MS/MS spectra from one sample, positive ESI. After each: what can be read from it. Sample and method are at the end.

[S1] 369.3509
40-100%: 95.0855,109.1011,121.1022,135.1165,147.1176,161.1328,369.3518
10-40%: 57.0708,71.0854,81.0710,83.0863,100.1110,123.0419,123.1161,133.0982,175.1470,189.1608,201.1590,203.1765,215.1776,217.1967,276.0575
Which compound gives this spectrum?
The ion is C27H45+. Likely class: Steroids and steroid derivatives. (p = 1.00).
Peak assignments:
  57.0708: C4H9+
  71.0854: C5H11+
  83.0863: C6H11+
  95.0855: C7H11+
  109.1011: C8H13+
  121.1022: C9H13+
  123.1161: C9H15+
  135.1165: C10H15+
  147.1176: C11H15+
  161.1328: C12H17+
  175.1470: C13H19+
  215.1776: C16H23+
  369.3518: C27H45+ (precursor)

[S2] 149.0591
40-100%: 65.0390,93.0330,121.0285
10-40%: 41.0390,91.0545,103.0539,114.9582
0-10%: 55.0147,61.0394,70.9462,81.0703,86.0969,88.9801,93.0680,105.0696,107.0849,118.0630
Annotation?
The ion is C9H9O2+. (p = 1.00).
Peak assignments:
  41.0390: C3H5+
  65.0390: C5H5+
  91.0545: C7H7+
  93.0330: C6H5O+
  103.0539: C8H7+
  105.0696: C8H9+
  121.0285: C7H5O2+

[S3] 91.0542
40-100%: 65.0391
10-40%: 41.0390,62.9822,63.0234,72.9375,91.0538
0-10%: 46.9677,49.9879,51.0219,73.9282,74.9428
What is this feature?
The ion is C7H7+. (p = 0.99).
Peak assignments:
  41.0390: C3H5+
  51.0219: C4H3+
  63.0234: C5H3+
  65.0391: C5H5+
  91.0538: C7H7+ (precursor)

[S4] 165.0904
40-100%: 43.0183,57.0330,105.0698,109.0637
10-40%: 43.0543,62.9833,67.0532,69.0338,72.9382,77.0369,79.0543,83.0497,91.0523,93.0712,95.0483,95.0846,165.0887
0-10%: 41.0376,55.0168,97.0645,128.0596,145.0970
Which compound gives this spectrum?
The ion is C10H13O2+. (p = 1.00).
Peak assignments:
  41.0376: C3H5+
  43.0183: C2H3O+
  43.0543: C3H7+
  55.0168: C3H3O+
  57.0330: C3H5O+
  67.0532: C5H7+
  69.0338: C4H5O+
  79.0543: C6H7+
  83.0497: C5H7O+
  95.0483: C6H7O+
  95.0846: C7H11+
  97.0645: C6H9O+
  105.0698: C8H9+
  109.0637: C7H9O+
  165.0887: C10H13O2+ (precursor)

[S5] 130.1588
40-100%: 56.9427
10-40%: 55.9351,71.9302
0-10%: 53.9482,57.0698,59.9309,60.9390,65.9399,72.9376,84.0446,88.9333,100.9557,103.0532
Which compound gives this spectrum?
No annotation.

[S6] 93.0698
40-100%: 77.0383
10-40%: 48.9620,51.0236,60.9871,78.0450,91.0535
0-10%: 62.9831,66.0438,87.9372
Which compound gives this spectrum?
The ion is C7H9+. (p = 1.00).
Peak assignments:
  51.0236: C4H3+
  77.0383: C6H5+

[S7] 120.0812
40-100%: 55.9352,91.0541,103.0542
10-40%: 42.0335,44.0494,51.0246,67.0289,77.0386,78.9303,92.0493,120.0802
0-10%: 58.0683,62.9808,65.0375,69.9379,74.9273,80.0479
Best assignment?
The ion is C8H10N+. (p = 0.93).
Peak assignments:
  42.0335: C2H4N+
  44.0494: C2H6N+
  65.0375: C5H5+
  77.0386: C6H5+
  91.0541: C7H7+
  92.0493: C6H6N+
  103.0542: C8H7+
  120.0802: C8H10N+ (precursor)

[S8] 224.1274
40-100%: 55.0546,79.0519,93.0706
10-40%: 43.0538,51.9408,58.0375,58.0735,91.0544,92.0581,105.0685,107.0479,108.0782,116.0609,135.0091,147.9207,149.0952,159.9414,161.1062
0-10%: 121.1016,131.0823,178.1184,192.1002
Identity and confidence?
The ion is C12H18NO3+. (p = 0.98).
Peak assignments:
  43.0538: C3H7+
  55.0546: C4H7+
  91.0544: C7H7+
  93.0706: C7H9+
  105.0685: C8H9+
  107.0479: C7H7O+
  121.1016: C9H13+
  149.0952: C10H13O+
  192.1002: C11H14NO2+

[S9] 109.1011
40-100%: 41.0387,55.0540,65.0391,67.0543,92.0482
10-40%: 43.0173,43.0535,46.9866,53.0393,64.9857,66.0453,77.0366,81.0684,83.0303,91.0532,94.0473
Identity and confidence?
The ion is C8H13+. Possibly formed in the source. (p = 0.96).
Peak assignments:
  41.0387: C3H5+
  43.0535: C3H7+
  53.0393: C4H5+
  55.0540: C4H7+
  65.0391: C5H5+
  67.0543: C5H7+
  81.0684: C6H9+

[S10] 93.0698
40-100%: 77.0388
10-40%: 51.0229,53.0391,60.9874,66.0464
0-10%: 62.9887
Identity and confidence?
The ion is C7H9+. (p = 0.98).
Peak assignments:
  51.0229: C4H3+
  53.0391: C4H5+
  77.0388: C6H5+

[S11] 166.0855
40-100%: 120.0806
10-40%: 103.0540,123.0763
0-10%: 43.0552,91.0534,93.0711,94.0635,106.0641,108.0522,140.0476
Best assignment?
[M+H]+ of C9H11NO2: Phenylalanine, NC(Cc1ccccc1)C(=O)O. (p = 0.90).
Structure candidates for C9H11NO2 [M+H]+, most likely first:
  Phenylalanine, NC(Cc1ccccc1)C(=O)O (90%)
  not listed (10%)
Peak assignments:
  43.0552: C3H7+
  91.0534: C7H7+ benzyl/tropylium
  103.0540: C8H7+
  106.0641: C7H8N+
  120.0806: C8H10N+ phenylalanine immonium

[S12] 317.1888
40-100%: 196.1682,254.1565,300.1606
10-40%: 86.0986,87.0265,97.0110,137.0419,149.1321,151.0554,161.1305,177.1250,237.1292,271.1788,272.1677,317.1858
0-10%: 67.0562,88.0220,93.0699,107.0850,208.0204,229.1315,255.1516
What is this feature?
Likely formula C15H28N2O3S ([M+H]+, ion C15H29N2O3S+). Likely class: Carboxylic acids and derivatives. (p = 0.73).
Peak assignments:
  87.0265: C4H7S+
  88.0220: C3H6NS+
  93.0699: C7H9+
  97.0110: C5H5S+
  107.0850: C8H11+
  137.0419: C8H9S+
  149.1321: C11H17+
  196.1682: C12H22NO+
  237.1292: C14H21OS+
  254.1565: C14H24NOS+
  255.1516: C13H23N2OS+
  272.1677: C14H26NO2S+
  300.1606: C15H26NO3S+
  317.1858: C15H29N2O3S+ (precursor)

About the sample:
Species: Homo sapiens
Mass spectrometer: 6545 Q-TOF LC/MS
Study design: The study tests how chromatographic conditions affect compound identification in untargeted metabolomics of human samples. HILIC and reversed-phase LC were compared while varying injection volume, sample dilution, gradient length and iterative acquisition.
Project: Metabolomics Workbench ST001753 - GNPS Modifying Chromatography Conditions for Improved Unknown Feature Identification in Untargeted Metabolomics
Tags: GNPS
MassIVE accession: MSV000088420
